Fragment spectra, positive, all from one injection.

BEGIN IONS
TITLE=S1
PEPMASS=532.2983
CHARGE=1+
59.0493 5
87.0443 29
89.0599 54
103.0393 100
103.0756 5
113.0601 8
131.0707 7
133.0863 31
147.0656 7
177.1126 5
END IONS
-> C22H46NO13+; most likely C22H42O13 as [M+NH4]+. No structure assigned. Estimated probability 0.98. Retention 244 s. Energy setting: 30.
Structure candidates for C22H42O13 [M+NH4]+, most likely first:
COC(=O)CCOCCOCCOCCOCCOCCOCCOCCOCCOCC(=O)O, p=26%
O=CCOCCOCCOCCOCCOCCOCCOCCOCCOCCOCC(=O)O, p=14%
CC(=O)OCCOCCOCCOCCOCCOCCOCCOCCOCCOCC(=O)O, p=9%
not listed, p=51%
Annotated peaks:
177.1126 = C8H17O4+
147.0656 = C6H11O4+
133.0863 = C6H13O3+
131.0707 = C6H11O3+
113.0601 = C6H9O2+
103.0756 = C5H11O2+
103.0393 = C4H7O3+
89.0599 = C4H9O2+
87.0443 = C4H7O2+
59.0493 = C3H7O+

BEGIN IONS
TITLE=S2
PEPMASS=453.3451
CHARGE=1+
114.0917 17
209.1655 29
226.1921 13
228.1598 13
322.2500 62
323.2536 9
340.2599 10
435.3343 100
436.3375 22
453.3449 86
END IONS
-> Composition C24H45N4O4+; not identified further. Likely class: Lactams. Estimated probability 0.98. Retention 238 s. Energy setting: 30.
Annotated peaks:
453.3449 = precursor
435.3343 = C24H43N4O3+ loss of H2O
340.2599 = C18H34N3O3+
322.2500 = C18H32N3O2+
228.1598 = C12H22NO3+
226.1921 = C12H24N3O+
209.1655 = C12H21N2O+
114.0917 = C6H12NO+

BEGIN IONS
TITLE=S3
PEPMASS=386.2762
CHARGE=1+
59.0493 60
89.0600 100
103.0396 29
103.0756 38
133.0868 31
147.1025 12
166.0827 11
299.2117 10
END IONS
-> C17H40NO8+; most likely C17H36O8 as [M+NH4]+. No structure assigned. Likely class: Organooxygen compounds. Estimated probability 0.96. Retention 249 s. Energy setting: 30.
Annotated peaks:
147.1025 = C7H15O3+
133.0868 = C6H13O3+
103.0756 = C5H11O2+
103.0396 = C4H7O3+
89.0600 = C4H9O2+
59.0493 = C3H7O+

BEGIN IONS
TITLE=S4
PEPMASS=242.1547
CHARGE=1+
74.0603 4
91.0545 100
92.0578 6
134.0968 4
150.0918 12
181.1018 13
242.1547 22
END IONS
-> Composition C16H20NO+; not identified further. Likely class: Benzene and substituted derivatives. Estimated probability 1.00. Retention 245 s. Energy setting: 30.
Annotated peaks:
242.1547 = precursor
181.1018 = C14H13+ loss of C2H7NO
150.0918 = C9H12NO+ loss of C7H8
91.0545 = C7H7+

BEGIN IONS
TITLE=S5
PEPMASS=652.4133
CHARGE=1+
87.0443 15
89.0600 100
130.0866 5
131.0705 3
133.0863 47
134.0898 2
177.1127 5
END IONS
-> [M+NH4]+ of C28H58O15. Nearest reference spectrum HO-PEG14-OH, OCCOCCOCCOCCOCCOCCOCCOCCOCCOCCOCCOCCOCCOCCO; the fit is partial, so an isomer is as likely. Retention 241 s. Energy setting: 30.
Annotated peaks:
177.1127 = C8H17O4+
133.0863 = C6H13O3+
131.0705 = C6H11O3+
89.0600 = C4H9O2+
87.0443 = C4H7O2+

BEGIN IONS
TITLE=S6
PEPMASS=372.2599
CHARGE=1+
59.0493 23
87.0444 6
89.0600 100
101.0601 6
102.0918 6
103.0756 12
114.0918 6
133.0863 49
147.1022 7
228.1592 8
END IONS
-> C16H38NO8+; most likely C16H34O8 as [M+NH4]+. No structure assigned. Likely class: Organooxygen compounds. Estimated probability 0.96. Retention 236 s. Energy setting: 30.
Structure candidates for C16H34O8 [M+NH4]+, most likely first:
COCCOCCOCCOCCOCCOCCOCCOC, p=8%
CC(O)COC(C)COCCOCCOCCOCCOCCO (in silico), p=6%
OCCCOCCOCCOCCOCCOCCOCCCO, p=4%
not listed, p=82%
Annotated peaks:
147.1022 = C7H15O3+
133.0863 = C6H13O3+
103.0756 = C5H11O2+
101.0601 = C5H9O2+
89.0600 = C4H9O2+
87.0444 = C4H7O2+
59.0493 = C3H7O+

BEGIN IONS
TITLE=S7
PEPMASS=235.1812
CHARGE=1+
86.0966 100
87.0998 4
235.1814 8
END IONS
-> C14H23N2O+; most likely C14H22N2O as [M+H]+. No structure assigned. Estimated probability 0.99. Retention 235 s. Energy setting: 30.
Annotated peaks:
235.1814 = precursor
86.0966 = C5H12N+

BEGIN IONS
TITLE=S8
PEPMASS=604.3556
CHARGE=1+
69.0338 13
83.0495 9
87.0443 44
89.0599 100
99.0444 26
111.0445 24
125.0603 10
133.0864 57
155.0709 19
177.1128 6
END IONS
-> C26H54NO14+; most likely C26H50O14 as [M+NH4]+. No structure assigned. Estimated probability 0.95. Retention 234 s. Energy setting: 30.
Annotated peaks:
177.1128 = C8H17O4+
155.0709 = C8H11O3+
133.0864 = C6H13O3+
125.0603 = C7H9O2+
111.0445 = C6H7O2+
99.0444 = C5H7O2+
89.0599 = C4H9O2+
87.0443 = C4H7O2+
83.0495 = C5H7O+
69.0338 = C4H5O+

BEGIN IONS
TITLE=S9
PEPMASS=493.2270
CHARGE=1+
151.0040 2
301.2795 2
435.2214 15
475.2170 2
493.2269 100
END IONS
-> C20H38NaO12+; most likely C20H38O12 as [M+Na]+. No structure assigned. Likely class: Carboxylic acids and derivatives. Another ion of the same compound would help confirm this. Estimated probability 0.90. Retention 242 s. Energy setting: 30.
Annotated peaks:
493.2269 = precursor
475.2170 = C20H36NaO11+ loss of H2O
435.2214 = C18H36NaO10+ loss of C2H2O2

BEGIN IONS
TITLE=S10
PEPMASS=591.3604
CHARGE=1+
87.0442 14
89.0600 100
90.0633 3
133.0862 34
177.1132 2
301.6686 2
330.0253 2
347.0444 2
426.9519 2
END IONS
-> C26H54O14, [M+H]+: HO-PEG13-OH or an isomer (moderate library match). OCCOCCOCCOCCOCCOCCOCCOCCOCCOCCOCCOCCOCCO. Retention 239 s. Energy setting: 30.
Annotated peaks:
177.1132 = C8H17O4+
133.0862 = C6H13O3+
89.0600 = C4H9O2+
87.0442 = C4H7O2+

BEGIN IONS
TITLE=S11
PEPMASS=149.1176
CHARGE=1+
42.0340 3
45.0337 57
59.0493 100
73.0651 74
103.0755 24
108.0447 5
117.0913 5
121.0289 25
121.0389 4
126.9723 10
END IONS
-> C7H17O3+; most likely C7H16O3 as [M+H]+. No structure assigned. Likely class: Organooxygen compounds. Estimated probability 0.99. Retention 234 s. Energy setting: 30.
Structure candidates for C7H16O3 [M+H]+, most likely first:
1-ethoxy-2-(2-methoxyethoxy)ethane, CCOCCOCCOC, p=46%
not listed, p=54%
Annotated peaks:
117.0913 = C6H13O2+ loss of CH4O
103.0755 = C5H11O2+ loss of C2H6O
73.0651 = C4H9O+ loss of C3H8O2
59.0493 = C3H7O+ loss of C4H10O2
45.0337 = C2H5O+

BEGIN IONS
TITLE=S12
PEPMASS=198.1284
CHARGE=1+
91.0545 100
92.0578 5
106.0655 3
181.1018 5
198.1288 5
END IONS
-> Composition C14H16N+; not identified further. Likely class: Benzene and substituted derivatives. Estimated probability 1.00. Retention 243 s. Energy setting: 30.
Annotated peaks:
198.1288 = precursor
181.1018 = C14H13+ loss of NH3
91.0545 = C7H7+

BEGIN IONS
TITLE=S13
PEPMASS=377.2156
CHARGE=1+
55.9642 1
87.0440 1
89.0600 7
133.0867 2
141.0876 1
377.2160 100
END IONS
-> C16H34NaO8+; most likely C16H34O8 as [M+Na]+. No structure assigned. Likely class: Organooxygen compounds. Another ion of the same compound would help confirm this. Estimated probability 0.92. Retention 240 s. Energy setting: 30.
Annotated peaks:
377.2160 = precursor
133.0867 = C6H13O3+
89.0600 = C4H9O2+
87.0440 = C4H7O2+

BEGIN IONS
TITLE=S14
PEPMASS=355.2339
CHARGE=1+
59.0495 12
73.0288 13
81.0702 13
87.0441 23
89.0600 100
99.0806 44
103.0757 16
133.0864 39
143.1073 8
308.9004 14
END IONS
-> C16H35O8+; most likely C16H34O8 as [M+H]+. No structure assigned. Likely class: Organooxygen compounds. Estimated probability 0.95. Retention 240 s. Energy setting: 30.
Structure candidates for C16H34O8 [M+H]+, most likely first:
CCC(CO)(COCCOCCO)COCCOCCOCCO (in silico), p=15%
not listed, p=85%
Annotated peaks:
143.1073 = C8H15O2+
133.0864 = C6H13O3+
103.0757 = C5H11O2+
99.0806 = C6H11O+
89.0600 = C4H9O2+
87.0441 = C4H7O2+
81.0702 = C6H9+
73.0288 = C3H5O2+
59.0495 = C3H7O+

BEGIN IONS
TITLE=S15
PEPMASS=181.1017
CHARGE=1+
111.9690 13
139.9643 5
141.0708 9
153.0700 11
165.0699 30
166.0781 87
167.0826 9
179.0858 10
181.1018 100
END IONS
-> Composition C14H13+; not identified further. Estimated probability 1.00. Retention 245 s. Energy setting: 30.
Annotated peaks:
181.1018 = precursor
166.0781 = C13H10+•
165.0699 = C13H9+ loss of CH4
153.0700 = C12H9+ loss of C2H4
141.0708 = C11H9+ loss of C3H4

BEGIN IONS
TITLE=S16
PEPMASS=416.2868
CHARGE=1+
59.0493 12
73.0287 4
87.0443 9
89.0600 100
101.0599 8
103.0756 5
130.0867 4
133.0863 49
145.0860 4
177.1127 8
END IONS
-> C18H42NO9+; most likely C18H38O9 as [M+NH4]+. No structure assigned. Likely class: Organooxygen compounds. Estimated probability 0.98. Retention 241 s. Energy setting: 30.
Structure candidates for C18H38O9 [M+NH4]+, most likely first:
CC(O)COC(C)COCCOCCOCCOCCOCCOCCO (in silico), p=13%
COCCOCCOCCOCCOCCOCCOCCOCCCO, p=5%
COCCOCCOCCOCCOCCOCCOCCOCCOC, p=5%
CC(CO)OCC(C)OCCOCCOCCOCCOCCOCCO (in silico), p=3%
not listed, p=74%
Annotated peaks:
177.1127 = C8H17O4+
145.0860 = C7H13O3+
133.0863 = C6H13O3+
103.0756 = C5H11O2+
101.0599 = C5H9O2+
89.0600 = C4H9O2+
87.0443 = C4H7O2+
73.0287 = C3H5O2+
59.0493 = C3H7O+

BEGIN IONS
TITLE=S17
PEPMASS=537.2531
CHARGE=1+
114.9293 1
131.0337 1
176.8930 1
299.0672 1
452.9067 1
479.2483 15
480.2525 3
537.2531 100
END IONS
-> C22H42NaO13+; most likely C22H42O13 as [M+Na]+. No structure assigned. Likely class: Carboxylic acids and derivatives. Another ion of the same compound would help confirm this. Estimated probability 0.92. Retention 245 s. Energy setting: 30.
Annotated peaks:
537.2531 = precursor
479.2483 = C20H40NaO11+ loss of C2H2O2
131.0337 = C5H7O4+

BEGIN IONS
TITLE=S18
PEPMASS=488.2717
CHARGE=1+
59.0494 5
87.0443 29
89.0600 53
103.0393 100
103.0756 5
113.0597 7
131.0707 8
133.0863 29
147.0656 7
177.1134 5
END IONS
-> C20H42NO12+; most likely C20H38O12 as [M+NH4]+. No structure assigned. Likely class: Carboxylic acids and derivatives. Estimated probability 0.96. Retention 241 s. Energy setting: 30.
Structure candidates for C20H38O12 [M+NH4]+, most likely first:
COC(=O)CCOCCOCCOCCOCCOCCOCCOCCOCC(=O)O, p=25%
CC(=O)OCCOCCOCCOCCOCCOCCOCCOCCOCC(=O)O, p=17%
O=CCOCCOCCOCCOCCOCCOCCOCCOCCOCC(=O)O (in silico), p=3%
not listed, p=55%
Annotated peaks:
177.1134 = C8H17O4+
147.0656 = C6H11O4+
133.0863 = C6H13O3+
131.0707 = C6H11O3+
113.0597 = C6H9O2+
103.0756 = C5H11O2+
103.0393 = C4H7O3+
89.0600 = C4H9O2+
87.0443 = C4H7O2+
59.0494 = C3H7O+

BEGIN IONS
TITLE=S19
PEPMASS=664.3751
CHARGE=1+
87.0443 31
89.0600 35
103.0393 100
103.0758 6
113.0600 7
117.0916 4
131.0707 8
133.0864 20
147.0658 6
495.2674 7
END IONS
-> C28H58NO16+; most likely C28H54O16 as [M+NH4]+. No structure assigned. Likely class: Carboxylic acids and derivatives. Estimated probability 0.96. Retention 252 s. Energy setting: 30.
Structure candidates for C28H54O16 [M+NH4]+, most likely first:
COC(=O)CCOCCOCCOCCOCCOCCOCCOCCOCCOCCOCCOCCOCC(=O)O, p=23%
CC(=O)OCCOCCOCCOCCOCCOCCOCCOCCOCCOCCOCCOCCOCC(=O)O, p=11%
COC(=O)COCCOCCOCCOCCOCCOCCOCCOCCOCCOCCOCCOCC(=O)OC, p=9%
COC(=O)CCOCCOCCOCCOCCOCCOCCOCCOCCOCCOCCOCCOC(=O)OC (in silico), p=3%
not listed, p=54%
Annotated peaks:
147.0658 = C6H11O4+
133.0864 = C6H13O3+
131.0707 = C6H11O3+
113.0600 = C6H9O2+
103.0758 = C5H11O2+
103.0393 = C4H7O3+
89.0600 = C4H9O2+
87.0443 = C4H7O2+

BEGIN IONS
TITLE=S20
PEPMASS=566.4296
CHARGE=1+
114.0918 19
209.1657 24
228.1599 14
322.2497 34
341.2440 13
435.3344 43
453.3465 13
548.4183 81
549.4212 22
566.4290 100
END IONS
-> Tentative composition C30H56N5O5+. Estimated probability 0.85. Retention 241 s. Energy setting: 30.
Annotated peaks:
566.4290 = precursor
548.4183 = C30H54N5O4+ loss of H2O
435.3344 = C24H43N4O3+
341.2440 = C18H33N2O4+
322.2497 = C18H32N3O2+
228.1599 = C12H22NO3+
209.1657 = C12H21N2O+
114.0918 = C6H12NO+

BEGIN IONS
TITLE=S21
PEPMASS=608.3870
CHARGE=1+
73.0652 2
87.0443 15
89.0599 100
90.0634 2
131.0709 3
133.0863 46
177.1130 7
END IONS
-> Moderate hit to HO-PEG13-OH, OCCOCCOCCOCCOCCOCCOCCOCCOCCOCCOCCOCCOCCO; C26H54O14 as [M+NH4]+. The formula is firmer than the structure. Retention 238 s. Energy setting: 30.
Annotated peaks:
177.1130 = C8H17O4+
133.0863 = C6H13O3+
89.0599 = C4H9O2+
87.0443 = C4H7O2+
73.0652 = C4H9O+

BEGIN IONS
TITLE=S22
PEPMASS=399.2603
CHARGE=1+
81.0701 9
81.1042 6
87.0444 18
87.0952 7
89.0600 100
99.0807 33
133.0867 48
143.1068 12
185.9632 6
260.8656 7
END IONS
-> C18H39O9+; most likely C18H38O9 as [M+H]+. No structure assigned. Likely class: Organooxygen compounds. Estimated probability 0.96. Retention 246 s. Energy setting: 30.
Structure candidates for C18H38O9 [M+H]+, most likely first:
CCC(CO)(COCCOCCOCCO)COCCOCCOCCO (in silico), p=8%
CCC(COCCOCCO)(COCCOCCO)COCCOCCO, p=5%
not listed, p=87%
Annotated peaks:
143.1068 = C8H15O2+
133.0867 = C6H13O3+
99.0807 = C6H11O+
89.0600 = C4H9O2+
87.0444 = C4H7O2+
81.0701 = C6H9+

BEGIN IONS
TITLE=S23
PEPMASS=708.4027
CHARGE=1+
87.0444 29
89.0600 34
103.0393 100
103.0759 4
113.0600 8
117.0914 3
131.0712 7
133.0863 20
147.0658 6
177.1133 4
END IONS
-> C30H62NO17+; most likely C30H58O17 as [M+NH4]+. No structure assigned. Likely class: Carboxylic acids and derivatives. Estimated probability 0.92. Retention 254 s. Energy setting: 30.
Structure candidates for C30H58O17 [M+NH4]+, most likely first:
COC(=O)CCOCCOCCOCCOCCOCCOCCOCCOCCOCCOCCOCCOCCOCC(=O)O, p=30%
COC(=O)COCCOCCOCCOCCOCCOCCOCCOCCOCCOCCOCCOCCOCC(=O)OC, p=9%
CC(=O)OCCOCCOCCOCCOCCOCCOCCOCCOCCOCCOCCOCCOCCOCC(=O)O (in silico), p=6%
not listed, p=55%
Annotated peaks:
147.0658 = C6H11O4+
133.0863 = C6H13O3+
131.0712 = C6H11O3+
113.0600 = C6H9O2+
103.0759 = C5H11O2+
103.0393 = C4H7O3+
89.0600 = C4H9O2+
87.0444 = C4H7O2+

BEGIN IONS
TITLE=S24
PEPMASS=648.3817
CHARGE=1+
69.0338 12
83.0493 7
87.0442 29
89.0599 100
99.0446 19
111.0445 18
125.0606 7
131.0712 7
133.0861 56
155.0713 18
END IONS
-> C28H58NO15+; most likely C28H54O15 as [M+NH4]+. No structure assigned. Estimated probability 0.94. Retention 236 s. Energy setting: 30.
Structure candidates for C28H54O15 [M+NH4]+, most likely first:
OCCOCCOCCOCCOCCOCCOC1COC2C(OCCOCCOCCOCCOCCO)COC12 (in silico), p=14%
not listed, p=86%
Annotated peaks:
155.0713 = C8H11O3+
133.0861 = C6H13O3+
131.0712 = C6H11O3+
125.0606 = C7H9O2+
111.0445 = C6H7O2+
99.0446 = C5H7O2+
89.0599 = C4H9O2+
87.0442 = C4H7O2+
83.0493 = C5H7O+
69.0338 = C4H5O+

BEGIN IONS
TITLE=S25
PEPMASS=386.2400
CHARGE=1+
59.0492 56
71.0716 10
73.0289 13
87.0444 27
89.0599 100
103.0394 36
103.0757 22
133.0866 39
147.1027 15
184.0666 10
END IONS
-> C16H36NO9+; most likely C16H32O9 as [M+NH4]+. No structure assigned. Likely class: Carboxylic acids and derivatives. Estimated probability 0.96. Retention 248 s. Energy setting: 30.
Structure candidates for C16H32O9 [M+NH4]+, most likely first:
COCCOCCOCCOCCOCCOCCOCC(=O)OC, p=50%
COCCOCCOCCOCCOCCOCCOCCC(=O)O, p=8%
not listed, p=42%
Annotated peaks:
147.1027 = C7H15O3+
133.0866 = C6H13O3+
103.0757 = C5H11O2+
103.0394 = C4H7O3+
89.0599 = C4H9O2+
87.0444 = C4H7O2+
73.0289 = C3H5O2+
59.0492 = C3H7O+

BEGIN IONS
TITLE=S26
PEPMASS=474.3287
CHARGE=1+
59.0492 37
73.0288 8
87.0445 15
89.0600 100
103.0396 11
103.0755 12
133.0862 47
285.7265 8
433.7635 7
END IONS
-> C21H48NO10+; most likely C21H44O10 as [M+NH4]+. No structure assigned. Likely class: Organooxygen compounds. Estimated probability 0.96. Retention 254 s. Energy setting: 30.
Structure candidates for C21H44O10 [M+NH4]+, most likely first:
CCOCCOCCOCCOCCOCCOCCOCCOCCOCCOC, p=12%
not listed, p=88%
Annotated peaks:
133.0862 = C6H13O3+
103.0755 = C5H11O2+
103.0396 = C4H7O3+
89.0600 = C4H9O2+
87.0445 = C4H7O2+
73.0288 = C3H5O2+
59.0492 = C3H7O+

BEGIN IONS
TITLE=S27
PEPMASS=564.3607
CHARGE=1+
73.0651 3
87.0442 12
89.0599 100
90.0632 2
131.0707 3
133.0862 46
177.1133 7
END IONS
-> Tentative: dodecaethylene glycol (C24H50O13, [M+NH4]+), OCCOCCOCCOCCOCCOCCOCCOCCOCCOCCOCCOCCO, or a close isomer. Retention 235 s. Energy setting: 30.
Annotated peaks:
177.1133 = C8H17O4+
133.0862 = C6H13O3+
131.0707 = C6H11O3+
89.0599 = C4H9O2+
87.0442 = C4H7O2+
73.0651 = C4H9O+

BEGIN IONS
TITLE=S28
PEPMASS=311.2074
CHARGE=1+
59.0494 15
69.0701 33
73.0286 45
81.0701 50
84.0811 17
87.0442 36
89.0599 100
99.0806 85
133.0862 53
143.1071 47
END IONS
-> Formula only (level 4): C14H30O7, [M+H]+. Retention 236 s. Energy setting: 30.
Annotated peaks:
143.1071 = C8H15O2+
133.0862 = C6H13O3+
99.0806 = C6H11O+
89.0599 = C4H9O2+
87.0442 = C4H7O2+
81.0701 = C6H9+
73.0286 = C3H5O2+
69.0701 = C5H9+
59.0494 = C3H7O+

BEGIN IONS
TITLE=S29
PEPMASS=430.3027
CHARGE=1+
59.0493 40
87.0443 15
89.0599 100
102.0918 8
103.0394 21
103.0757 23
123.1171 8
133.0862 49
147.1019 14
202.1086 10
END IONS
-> C19H44NO9+; most likely C19H40O9 as [M+NH4]+. No structure assigned. Likely class: Organooxygen compounds. Estimated probability 0.96. Retention 252 s. Energy setting: 30.
Annotated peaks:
202.1086 = C9H16NO4+
147.1019 = C7H15O3+
133.0862 = C6H13O3+
123.1171 = C9H15+
103.0757 = C5H11O2+
103.0394 = C4H7O3+
89.0599 = C4H9O2+
87.0443 = C4H7O2+
59.0493 = C3H7O+

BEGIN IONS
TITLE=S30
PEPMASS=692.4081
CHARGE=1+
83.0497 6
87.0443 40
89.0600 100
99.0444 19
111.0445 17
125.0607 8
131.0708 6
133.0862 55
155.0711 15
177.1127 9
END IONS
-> C30H62NO16+; most likely C30H58O16 as [M+NH4]+. No structure assigned. Estimated probability 0.96. Retention 239 s. Energy setting: 30.
Annotated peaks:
177.1127 = C8H17O4+
155.0711 = C8H11O3+
133.0862 = C6H13O3+
131.0708 = C6H11O3+
125.0607 = C7H9O2+
111.0445 = C6H7O2+
99.0444 = C5H7O2+
89.0600 = C4H9O2+
87.0443 = C4H7O2+
83.0497 = C5H7O+

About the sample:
MS platform: Thermo Orbitrap Exploris 120
Study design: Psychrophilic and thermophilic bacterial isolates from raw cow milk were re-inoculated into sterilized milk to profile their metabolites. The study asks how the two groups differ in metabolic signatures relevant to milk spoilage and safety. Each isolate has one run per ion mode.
Strain: isolate FR1
Group: thermophile
Material: sterilized milk culture
Treatment: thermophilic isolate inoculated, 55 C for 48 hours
Method: positive ion mode
Data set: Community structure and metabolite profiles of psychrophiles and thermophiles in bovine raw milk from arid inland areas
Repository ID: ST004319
